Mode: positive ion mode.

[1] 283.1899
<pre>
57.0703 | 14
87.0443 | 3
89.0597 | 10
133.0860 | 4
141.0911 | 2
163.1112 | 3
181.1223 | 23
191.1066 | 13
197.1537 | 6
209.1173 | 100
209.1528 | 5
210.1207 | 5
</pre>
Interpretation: Fragments: 209.1528 C13H21O2+, 209.1173 C12H17O3+, 197.1537 C12H21O2+, 181.1223 C11H17O2+, 57.0703 C4H9+. C16H27O4+; most likely C16H26O4 as [M+H]+. No structure assigned. RT 4.2 min.

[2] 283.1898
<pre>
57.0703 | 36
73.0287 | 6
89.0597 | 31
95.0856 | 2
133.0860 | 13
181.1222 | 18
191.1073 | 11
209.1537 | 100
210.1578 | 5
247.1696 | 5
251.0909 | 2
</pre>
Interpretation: Peaks explained: 209.1537 C13H21O2+, 57.0703 C4H9+. C16H27O4+; most likely C16H26O4 as [M+H]+. No structure assigned. RT 4.3 min.

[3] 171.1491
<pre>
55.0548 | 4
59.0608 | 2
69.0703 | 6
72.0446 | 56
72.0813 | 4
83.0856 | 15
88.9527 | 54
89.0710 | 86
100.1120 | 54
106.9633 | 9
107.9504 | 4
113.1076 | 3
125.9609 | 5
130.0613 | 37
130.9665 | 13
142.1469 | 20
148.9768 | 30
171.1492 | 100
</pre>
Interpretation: Fragments: 100.1120 C6H14N+, 89.0710 C3H9N2O+, 83.0856 C6H11+, 72.0446 C3H6NO+, 69.0703 C5H9+, 55.0548 C4H7+. C9H19N2O+; most likely C9H18N2O as [M+H]+. No structure assigned. RT 4.1 min.
Ranked candidates for C9H18N2O [M+H]+: 3-Cyclohexyl-1,1-dimethylurea, CN(C)C(=O)NC1CCCCC1 (0.33) | 1-Cyclohexyl-3-ethylurea, CCNC(=O)NC1CCCCC1 (0.04) | not listed (0.63)

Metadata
Source given for the study: environmental samples
Mass spectrometer: Q Exactive
Preparation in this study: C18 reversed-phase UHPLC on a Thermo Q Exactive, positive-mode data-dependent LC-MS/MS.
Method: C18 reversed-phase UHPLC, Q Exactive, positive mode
Dataset: EMP 500 Metabolomics
